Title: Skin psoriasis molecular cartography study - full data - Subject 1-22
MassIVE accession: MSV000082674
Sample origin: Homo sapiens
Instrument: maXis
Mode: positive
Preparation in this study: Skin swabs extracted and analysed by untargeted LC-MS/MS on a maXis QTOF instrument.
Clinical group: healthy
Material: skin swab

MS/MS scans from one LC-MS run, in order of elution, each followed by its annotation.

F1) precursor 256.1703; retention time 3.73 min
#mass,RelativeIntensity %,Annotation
151.052,5,
152.064,5,
165.068,10,
166.076,10,
167.085,100,C13H11+
168.091,11,
250.941,5,
256.170,6,precursor
ID: The ion is C17H22NO+. Likely class: Benzene and substituted derivatives.

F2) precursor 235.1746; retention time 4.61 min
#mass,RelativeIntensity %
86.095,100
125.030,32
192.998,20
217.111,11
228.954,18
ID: No confident match or formula.

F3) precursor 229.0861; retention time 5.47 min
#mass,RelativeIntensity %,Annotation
105.039,3,
107.065,2,
151.039,13,C8H7O3+
168.057,1,
191.040,2,
214.061,1,
224.902,2,
229.087,100,precursor
ID: Ion C14H13O3+, likely [M+H]+ of C14H12O3; structure open.
Possible structures for C14H12O3 [M+H]+ (probability): oxybenzone, COc1ccc(C(=O)c2ccccc2)c(O)c1: 0.31; none of these: 0.69

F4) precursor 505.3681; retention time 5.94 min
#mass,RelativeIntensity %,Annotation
221.131,5,
239.152,4,C16H19N2+
239.196,6,
251.141,5,
256.011,6,
319.227,5,C17H35O3S+
322.311,100,C21H40NO+
323.315,26,
324.313,4,
328.010,6,
357.152,4,
467.178,5,
505.365,61,precursor
ID: The ion is C26H53N2O5S+.
Possible structures for C26H52N2O5S [M+H]+ (probability): CCCCCCCCC=CCCCCCCCC(=O)NCCC[N+](C)(C)CC(O)CS(=O)(=O)[O-]: 0.46; none of these: 0.54

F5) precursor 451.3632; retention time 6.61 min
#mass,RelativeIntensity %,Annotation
89.059,26,
99.120,12,
133.085,32,
134.097,11,
169.191,9,
177.111,27,
195.120,10,
257.249,18,C16H33O2+
283.177,30,C12H27O7+
284.175,9,
302.283,9,
369.299,8,C22H41O4+
407.345,11,
451.359,100,precursor
ID: Ion C24H51O7+, likely [M+H]+ of C24H50O7; structure open. Likely class: Organooxygen compounds.
Possible structures for C24H50O7 [M+H]+ (probability): Hexaethylene glycol monododecyl ether, CCCCCCCCCCCCOCCOCCOCCOCCOCCOCCO: 0.46; none of these: 0.54

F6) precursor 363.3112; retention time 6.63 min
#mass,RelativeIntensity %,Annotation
89.061,30,
95.084,7,
105.033,5,
117.093,6,
133.086,18,
151.098,11,C6H15O4+
177.114,12,
195.124,100,C8H19O5+
196.127,11,
202.169,8,
213.219,12,C14H29O+
257.249,5,C16H33O2+
361.375,11,
363.312,86,precursor
ID: Formula C20H42O5, ion [M+H]+. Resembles 3,6,9,12-Tetraoxatetracosan-1-ol (CCCCCCCCCCCCOCCOCCOCCOCCO) but not peak for peak; possibly an isomer. Chain isomers are possible.

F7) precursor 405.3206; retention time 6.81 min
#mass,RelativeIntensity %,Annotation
95.088,5,
109.100,9,C8H13+
131.071,14,C6H11O3+
137.136,7,
239.243,24,
313.273,80,C19H37O3+
314.279,14,
334.252,4,
367.191,5,
387.313,100,C22H43O5+
388.313,17,
398.209,5,
ID: Ion C22H45O6+, likely [M+H]+ of C22H44O6; structure open. Likely class: Glycerolipids.
Possible structures for C22H44O6 [M+H]+ (probability): [3-(2,3-dihydroxypropoxy)-2-hydroxypropyl] hexadecanoate, CCCCCCCCCCCCCCCC(=O)OCC(O)COCC(O)CO: 0.45; none of these: 0.55

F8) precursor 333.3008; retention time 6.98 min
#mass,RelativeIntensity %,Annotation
89.058,14,
90.060,5,
91.074,5,
127.147,5,C9H19+
133.086,14,
151.097,100,C6H15O4+
152.100,14,
240.276,5,
271.271,8,
291.234,7,
331.225,5,
333.301,54,precursor
ID: Ion C19H41O4+, likely [M+H]+ of C19H40O4; structure open. Likely class: Organooxygen compounds.
Possible structures for C19H40O4 [M+H]+ (probability): 2-[2-(2-tridecoxyethoxy)ethoxy]ethanol, CCCCCCCCCCCCCOCCOCCOCCO: 0.51; 2-[2-[2-(11-methyldodecoxy)ethoxy]ethoxy]ethanol, CC(C)CCCCCCCCCCOCCOCCOCCO: 0.05; none of these: 0.44
